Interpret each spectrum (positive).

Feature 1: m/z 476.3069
84.0445 : 664
84.0809 : 1003
86.0966 : 2891
87.0442 : 10000 <C4H7O2+>
88.0475 : 336
89.0598 : 2385 <C4H9O2+>
95.0489 : 676 <C6H7O+>
102.0549 : 501
109.0649 : 356
110.0714 : 372
113.0599 : 1417 <C6H9O2+>
116.0709 : 582
120.0809 : 1266
129.1022 : 812
131.0705 : 1548 <C6H11O3+>
133.0861 : 1427 <C6H13O3+>
136.0760 : 657
139.0758 : 385
144.0656 : 442
175.0982 : 545
177.1124 : 426 <C8H17O4+>
181.0863 : 339
219.1230 : 516 <C10H19O5+>
245.1160 : 342
345.1347 : 359
363.1448 : 397
377.1608 : 405
381.1173 : 337
395.1339 : 396
395.2281 : 479 <C18H35O9+ (loss of C2H11NO2)>
405.1537 : 393
409.1495 : 353
423.1253 : 375
423.1699 : 340
447.3450 : 761
458.1889 : 397
Interpretation: Composition C20H46NO11+; not identified further. Class: Organooxygen compounds. Estimated probability 0.96. Observed at 4.8 min.

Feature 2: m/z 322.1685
81.0702 : 211
84.0446 : 1467 <C4H6NO+>
84.0810 : 231
85.0649 : 588 <C5H9O+>
86.0966 : 568 <C5H12N+>
101.0598 : 219
102.0551 : 663 <C4H8NO2+>
109.1013 : 1130 <C8H13+>
118.0320 : 342
125.0962 : 906 <C8H13O+>
127.0754 : 329
127.1118 : 492 <C8H15O+>
135.0110 : 219
136.0428 : 1748 <C4H10NO2S+>
144.0656 : 10000 <C6H10NO3+>
146.0270 : 643 <C5H8NO2S+>
159.0838 : 1110 <C8H15OS+>
160.0427 : 490 <C6H10NO2S+>
176.0377 : 682 <C6H10NO3S+>
178.0534 : 1726 <C6H12NO3S+>
244.1363 : 311
262.1473 : 334
272.1314 : 203
286.1467 : 289
304.1193 : 218
304.1563 : 654
322.1672 : 1017 <C14H28NO5S+ precursor>
Interpretation: C14H28NO5S+; most likely C14H27NO5S as [M+H]+. No structure assigned. Class: Carboxylic acids and derivatives. Estimated probability 0.95. Observed at 4.5 min.

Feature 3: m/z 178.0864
118.0651 : 558 <C8H8N+ (loss of C2H4O2)>
132.0445 : 892 <C8H6NO+ (loss of C2H6O)>
132.0808 : 1982 <C9H10N+ (loss of CH2O2)>
136.0758 : 316
142.0652 : 280
160.0759 : 10000 <C10H10NO+ (loss of H2O)>
178.0865 : 2052 <C10H12NO2+ precursor>
Interpretation: C10H12NO2+; most likely C10H11NO2 as [M+H]+. No structure assigned. Estimated probability 0.90. Observed at 4.0 min.
Possible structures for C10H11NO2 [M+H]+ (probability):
  0.09 3-(2-hydroxyethyl)-1,3-dihydroindol-2-one, O=C1Nc2ccccc2C1CCO
  0.08 3-hydroxy-1,3,4,5-tetrahydro-1-benzazepin-2-one, O=C1Nc2ccccc2CCC1O
  0.04 3a-Hydroxyfuroindoline, OC12CCOC1Nc1ccccc12
  0.03 CC1c2ccccc2NC(=O)C1O (in silico)
  0.76 something else

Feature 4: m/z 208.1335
84.9599 : 2150
89.0597 : 331
91.0543 : 277 <C7H7+>
93.0698 : 322 <C7H9+>
102.9704 : 468
103.0545 : 235 <C8H7+>
105.0700 : 3093 <C8H9+>
120.9807 : 216
121.0649 : 10000 <C8H9O+ (loss of C4H9NO)>
125.9862 : 370
130.0652 : 360 <C9H8N+ (loss of C3H10O2)>
138.0914 : 2168 <C8H12NO+ (loss of C4H6O)>
143.9969 : 1139
148.0757 : 6099 <C9H10NO+ (loss of C3H8O)>
148.1122 : 247
149.0963 : 936
162.0917 : 223
163.0394 : 640
176.0704 : 302
180.1025 : 231
190.0856 : 500
190.1216 : 372
208.1341 : 1940 <C12H18NO2+ precursor>
Interpretation: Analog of 3-hydroxybutyroyl tyramine (CC(O)CC(=O)NCCc1ccc(O)cc1); mass difference -15.9949, -O. So [M+H]+ of C12H17NO2. The formula is firmer than the structure. Observed at 4.9 min.

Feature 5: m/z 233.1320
78.0374 : 626 <C2H8NS+>
85.0649 : 2422 <C5H9O+>
102.0372 : 1427 <C4H8NS+>
114.0373 : 561 <C5H8NS+>
114.0914 : 1044 <C6H12NO+>
120.0478 : 278
123.0805 : 379
131.0638 : 1335 <C5H11N2S+>
132.0478 : 1797 <C5H10NOS+>
137.0962 : 319
149.0744 : 6367 <C5H13N2OS+ (loss of C5H8O)>
156.1020 : 10000 <C8H14NO2+ (loss of C2H7NS)>
165.0911 : 443
173.1365 : 226
201.1012 : 264
215.1544 : 226
233.1319 : 2163 <C10H21N2O2S+ precursor>
Interpretation: C10H21N2O2S+; most likely C10H20N2O2S as [M+H]+. No structure assigned. Class: Carboxylic acids and derivatives. Estimated probability 0.85. Observed at 4.4 min.
Possible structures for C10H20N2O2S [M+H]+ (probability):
  0.13 CC(C)CC(=O)NCCC(=O)NCCS (in silico)
  0.87 something else

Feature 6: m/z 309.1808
86.0966 : 2188 <C5H12N+>
91.0543 : 664 <C7H7+>
119.0493 : 685 <C8H7O+>
120.0445 : 303
120.0810 : 380 <C8H10N+>
136.0759 : 10000 <C8H10NO+>
144.1021 : 626 <C7H14NO2+>
146.1177 : 2308 <C7H16NO2+>
147.0445 : 216
180.1023 : 228 <C10H14NO2+>
231.0988 : 243
245.1162 : 207
249.1605 : 325 <C14H21N2O2+ (loss of C2H4O2)>
263.8735 : 241
264.8685 : 224
277.1189 : 375
277.1546 : 328
291.1279 : 287
309.1826 : 2274 <C16H25N2O4+ precursor>
Interpretation: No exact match. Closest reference: H-Tyr-Leu-OH, CC(C)CC(NC(=O)C(N)Cc1ccc(O)cc1)C(=O)O ([M+H]+ 295.1652), shifted by +14.0157 (+CH2). Ion C16H25N2O4+, neutral C16H24N2O4. The link is tentative. Observed at 4.5 min.

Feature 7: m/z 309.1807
86.0965 : 10000 <C5H12N+>
119.0493 : 319 <C8H7O+>
120.0808 : 218 <C8H10N+>
136.0758 : 2649 <C8H10NO+>
137.0597 : 905 <C8H9O2+>
147.0439 : 353 <C9H7O2+>
179.0703 : 3306 <C10H11O3+>
192.1020 : 406
196.0969 : 6426 <C10H14NO3+>
217.1346 : 660
235.1444 : 603
249.1607 : 206
250.1676 : 634
277.1194 : 472
277.1542 : 758
291.1324 : 254
309.1806 : 3599 <C16H25N2O4+ precursor>
Interpretation: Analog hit: Ile-Tyr | CCC(C)C(N)C(=O)NC(Cc1ccc(O)cc1)C(=O)O | [M+H]+ | delta +14.0157 | +CH2. That gives C16H24N2O4 ([M+H]+). Likely change: one more CH2 (methylated form or homolog). The link is tentative. Observed at 4.2 min.

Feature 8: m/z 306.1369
79.0545 : 1043 <C6H7+>
81.0701 : 894 <C6H9+>
84.0811 : 771 <C5H10N+>
85.0287 : 722 <C4H5O2+>
86.0966 : 1373 <C5H12N+>
88.0394 : 3508 <C3H6NO2+>
91.0543 : 682 <C7H7+>
93.0700 : 1880 <C7H9+>
95.0854 : 855 <C7H11+>
97.0286 : 1211 <C5H5O2+>
97.0648 : 759 <C6H9O+>
99.0805 : 7614 <C6H11O+>
105.0334 : 778 <C7H5O+>
105.0701 : 1027 <C8H9+>
107.0857 : 1141 <C8H11+>
119.0856 : 2437 <C9H11+>
120.0115 : 4329 <C3H6NO2S+>
120.0806 : 962 <C8H10N+>
121.1013 : 4399 <C9H13+>
122.0271 : 2501 <C3H8NO2S+>
123.0808 : 741 <C8H11O+>
132.0114 : 785 <C4H6NO2S+>
144.0653 : 796 <C6H10NO3+>
145.1012 : 1419 <C11H13+>
148.0091 : 886
149.0961 : 976 <C10H13O+>
167.1068 : 10000 <C10H15O2+>
185.1170 : 699 <C10H17O3+>
257.1014 : 727
262.1796 : 1853
270.1154 : 911 <C13H20NO3S+ (loss of 2 H2O)>
274.0724 : 2029
288.1252 : 2095
288.1599 : 1091
289.1110 : 1348 <C13H21O5S+ (loss of NH3)>
306.1337 : 3511 <C13H24NO5S+ precursor>
Interpretation: C13H24NO5S+; most likely C13H23NO5S as [M+H]+. No structure assigned. Estimated probability 0.83. Observed at 4.5 min.

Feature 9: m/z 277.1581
86.0966 : 2944 <C5H12N+>
104.0529 : 10000 <C4H10NS+>
146.1176 : 5737 <C7H16NO2+>
172.1154 : 528 <C9H18NS+>
216.1386 : 482
217.1376 : 804 <C10H21N2OS+ (loss of C2H4O2)>
229.1548 : 835 <C11H21N2O3+ (loss of CH4S)>
260.1302 : 280
277.1559 : 1608 <C12H25N2O3S+ precursor>
Interpretation: C12H25N2O3S+; most likely C12H24N2O3S as [M+H]+. No structure assigned. Class: Carboxylic acids and derivatives. Estimated probability 0.99. Observed at 4.7 min.

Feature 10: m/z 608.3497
84.0809 : 413
86.0966 : 455
87.0442 : 861 <C4H7O2+>
89.0598 : 10000 <C4H9O2+>
129.1024 : 375
131.0705 : 302
133.0860 : 7236 <C6H13O3+>
177.1123 : 2369 <C8H17O4+>
221.1388 : 405 <C10H21O5+>
283.1743 : 303
371.2272 : 203
415.2544 : 283
459.2805 : 3401 <C20H43O11+>
Interpretation: C25H54NO15+; most likely C25H50O15 as [M+NH4]+. No structure assigned. Class: Organooxygen compounds. Estimated probability 0.93. Observed at 3.9 min.
Possible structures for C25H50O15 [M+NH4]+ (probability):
  0.13 OCCOCCOCCOCCOCCOCCOCCOCCOCCOCCOC1OCC(O)C(O)C1O (in silico)
  0.06 OCCOCCOCCOCCOCCOCCOCCOCCOCCOCCOC1OC(CO)C(O)C1O (in silico)
  0.04 O=C(O)OCCOCCOCCOCCOCCOCCOCCOCCOCCOCCOCCOCCO
  0.77 something else

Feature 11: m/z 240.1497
91.0540 : 56 <C7H7+ (piece *c1ccccc1C)>
93.0574 : 57
98.0965 : 141
106.0652 : 544 <C7H8N+ (piece *Nc1ccccc1C)>
108.0808 : 1942 <C7H10N+ (piece *Nc1ccccc1C)>
116.0495 : 77 <C8H6N+>
124.0758 : 60
133.0761 : 1989 <C8H9N2+ (piece *C(=N)Nc1ccccc1C)>
134.0599 : 98
180.1009 : 74
194.1174 : 141
208.0605 : 135
208.0978 : 91
222.1129 : 79
222.1483 : 76
223.1230 : 920 <C15H15N2+ (loss of NH3)>
240.1497 : 10000 <C15H18N3+ precursor>
Interpretation: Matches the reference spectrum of Ditolylguanidine. Formula C15H17N3, ion [M+H]+, structure c1(C)ccccc1NC(=N)Nc1ccccc1C. Class: Benzenoids > Benzene and substituted derivatives. Observed at 5.1 min.

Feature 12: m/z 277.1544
84.0810 : 814 <C5H10N+>
86.0966 : 4539 <C5H12N+>
91.0543 : 362 <C7H7+>
107.0492 : 2173 <C7H7O+>
114.0914 : 571 <C6H12NO+>
119.0492 : 384 <C8H7O+>
120.0810 : 376
121.0648 : 297 <C8H9O+>
136.0758 : 10000 <C8H10NO+>
164.0728 : 333
171.1130 : 1047 <C8H15N2O2+>
204.1385 : 3179 <C13H18NO+ (loss of C2H3NO2)>
231.1516 : 216
232.1336 : 704 <C14H18NO2+ (loss of CH3NO)>
241.2024 : 886
245.1295 : 227
249.1598 : 2451 <C14H21N2O2+ (loss of CO)>
277.1544 : 5181 <C15H21N2O3+ precursor>
Interpretation: Level 3: C15H20N2O3 | [M+H]+ | Cyclo(Tyr-Leu) or isomer | C1(=O)NC(Cc2ccc(O)cc2)C(=O)NC1CC(C)C. Compound class: Carboxylic acids and derivatives. Observed at 4.2 min.

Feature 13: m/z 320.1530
79.0544 : 1678 <C6H7+>
81.0700 : 1166 <C6H9+>
86.0965 : 1165 <C5H12N+>
93.0699 : 2192 <C7H9+>
99.0807 : 935 <C6H11O+>
107.0856 : 10000 <C8H11+>
109.0648 : 942 <C7H9O+>
111.0441 : 6496 <C6H7O2+>
119.0163 : 1945 <C4H7O2S+>
120.0810 : 926 <C8H10N+>
121.0649 : 930 <C8H9O+>
123.0806 : 1133 <C8H11O+>
125.0961 : 921 <C8H13O+>
135.0805 : 1703 <C9H11O+>
136.0428 : 7319 <C4H10NO2S+>
139.0582 : 1209 <C8H11S+>
143.0702 : 999 <C7H11O3+>
153.0911 : 2453 <C9H13O2+>
157.0679 : 1394 <C8H13OS+>
167.1068 : 932 <C10H15O2+>
171.1021 : 4654 <C9H15O3+>
171.1170 : 963 <C13H15+>
178.0531 : 1750 <C6H12NO3S+>
185.0634 : 6583 <C9H13O2S+>
185.1173 : 2735 <C10H17O3+>
203.1258 : 1116
217.0894 : 5968 <C10H17O3S+>
235.0965 : 920
260.1507 : 1597
267.1221 : 1025
274.1447 : 1034
275.1474 : 968
302.1408 : 1735
302.1759 : 936
303.1444 : 1079
320.1514 : 6040 <C14H26NO5S+ precursor>
Interpretation: C14H26NO5S+; most likely C14H25NO5S as [M+H]+. No structure assigned. Class: Carboxylic acids and derivatives. Estimated probability 0.86. Observed at 4.9 min.

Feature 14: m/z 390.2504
84.0445 : 1625 <C4H6NO+>
84.0810 : 1899 <C5H10N+>
85.0286 : 2639 <C4H5O2+>
86.0966 : 8788 <C5H12N+>
95.0854 : 2898 <C7H11+>
99.0441 : 8124 <C5H7O2+>
99.0918 : 10000 <C5H11N2+>
109.0652 : 1676 <C7H9O+>
119.0858 : 1531 <C9H11+>
120.0808 : 2409 <C8H10N+>
141.1135 : 2213 <C6H13N4+>
142.0977 : 1588 <C6H12N3O+>
165.0913 : 2044 <C10H13O2+>
175.0752 : 1528 <C11H11O2+>
189.0913 : 1933 <C12H13O2+>
204.1383 : 3907 <C13H18NO+>
207.1012 : 1543 <C12H15O3+>
217.0859 : 1719 <C13H13O3+>
235.0961 : 1904 <C11H13N3O3+•>
249.1126 : 2232
259.0959 : 1666 <C13H13N3O3+•>
263.0903 : 1896
267.1227 : 1866
277.1068 : 3573
281.1022 : 1685
291.1226 : 1577
295.1173 : 3383
305.1016 : 1549
309.1319 : 2657
323.1122 : 3212
327.1432 : 2562
330.2169 : 2137 <C19H28N3O2+ (loss of CH4N2O)>
337.1277 : 2954
341.1230 : 2471
355.1382 : 4518
372.2408 : 9504 <C20H30N5O2+ (loss of H2O)>
Interpretation: C20H32N5O3+; most likely C20H31N5O3 as [M+H]+. No structure assigned. Class: Carboxylic acids and derivatives. Estimated probability 0.92. Observed at 5.1 min.
Possible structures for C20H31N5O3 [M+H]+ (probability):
  0.20 Bacithrocin A 1, CC(C)CC(=O)NC(Cc1ccccc1)C(=O)NC(C=O)CCCNC(=N)N
  0.13 CC(C)CC(NC(=O)Cc1ccccc1)C(=O)NC(C=O)CCCN=C(N)N
  0.67 something else

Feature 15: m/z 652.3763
84.0808 : 258
86.0965 : 502
87.0442 : 1011 <C4H7O2+>
89.0598 : 10000 <C4H9O2+>
129.1024 : 337
131.0703 : 433 <C6H11O3+>
133.0860 : 7686 <C6H13O3+>
177.1123 : 2380 <C8H17O4+>
221.1387 : 466 <C10H21O5+>
283.1750 : 261
447.3455 : 207
459.2806 : 301
503.3064 : 2993 <C22H47O12+>
Interpretation: C27H58NO16+; most likely C27H54O16 as [M+NH4]+. No structure assigned. Class: Organooxygen compounds. Estimated probability 0.96. Observed at 4.1 min.
Possible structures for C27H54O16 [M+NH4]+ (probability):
  0.13 OCCOCCOCCOCCOCCOCCOCCOCCOCCOCCOCCOC1OCC(O)C(O)C1O (in silico)
  0.03 OCCOCCOCCOCCOCCOCCOCCOCCOCCOCCOCCOC1OC(CO)C(O)C1O (in silico)
  0.03 COC(=O)C(O)C(O)COCCOCCOCCOCCOCCOCCOCCOCCOCCOCCOCCO (in silico)
  0.81 something else

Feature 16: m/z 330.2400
85.0287 : 344
86.0966 : 10000 <C5H12N+>
95.0855 : 262
99.0440 : 558 <C5H7O2+>
119.0857 : 280
121.0648 : 334
121.1011 : 235
123.1169 : 745 <C9H15+>
128.0707 : 500 <C6H10NO2+>
145.1012 : 256
146.1176 : 4934 <C7H16NO2+>
147.0809 : 237
149.0598 : 636 <C9H9O2+>
157.1337 : 9639 <C8H17N2O+>
185.1286 : 2354 <C9H17N2O2+>
189.0912 : 278
191.1070 : 258
193.0862 : 247
207.1014 : 297
217.1223 : 285
235.0969 : 479
235.1331 : 233
249.1119 : 374
253.1073 : 349
263.0911 : 333
267.1218 : 491
277.1071 : 281
277.1426 : 338
281.1010 : 502
295.1165 : 789
295.1527 : 567
298.0952 : 289
298.1252 : 307
313.1269 : 593
313.1622 : 245
330.2392 : 740 <C16H32N3O4+ precursor>
Interpretation: C16H32N3O4+; most likely C16H31N3O4 as [M+H]+. No structure assigned. Class: Polypeptides. Estimated probability 0.95. Observed at 5.2 min.

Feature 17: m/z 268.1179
91.0543 : 791 <C7H7+>
95.0492 : 252
119.0492 : 1143 <C8H7O+>
151.0755 : 10000 <C9H11O2+>
194.0813 : 4807 <C10H12NO3+ (loss of C3H6O2)>
219.0654 : 945 <C12H11O4+ (loss of CH7NO)>
236.0918 : 610 <C12H14NO4+ (loss of CH4O)>
250.1082 : 237
268.1180 : 1306 <C13H18NO5+ precursor>
Interpretation: C13H18NO5+; most likely C13H17NO5 as [M+H]+. No structure assigned. Class: Phenols. Estimated probability 0.98. Observed at 4.6 min.

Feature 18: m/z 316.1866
86.0966 : 3735 <C5H12N+>
95.0855 : 159
99.0440 : 179
105.0699 : 453 <C8H9+>
119.0856 : 450 <C9H11+>
123.0806 : 512 <C8H11O+>
125.0961 : 249
133.0649 : 497 <C9H9O+>
143.1181 : 7681 <C7H15N2O+>
146.1176 : 5562 <C7H16NO2+>
147.0805 : 1489 <C10H11O+>
151.0755 : 795 <C9H11O2+>
157.1337 : 203
165.0913 : 898 <C10H13O2+>
171.1129 : 2412 <C8H15N2O2+>
175.0756 : 1287 <C11H11O2+>
179.1069 : 967 <C11H15O2+>
193.0861 : 757 <C11H13O3+>
207.1018 : 2401 <C12H15O3+>
225.1119 : 237
245.1857 : 245
281.1384 : 165
316.1877 : 10000 <C14H26N3O5+ precursor>
Interpretation: C14H26N3O5+; most likely C14H25N3O5 as [M+H]+. No structure assigned. Class: Carboxylic acids and derivatives. Estimated probability 0.80. Observed at 4.6 min.

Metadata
Source given for the study: environmental samples
Mass spectrometer: Q Exactive
Setting: coral reef, Moorea
Material: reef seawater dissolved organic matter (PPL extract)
Extract: solid-phase extraction (PPL)
Project: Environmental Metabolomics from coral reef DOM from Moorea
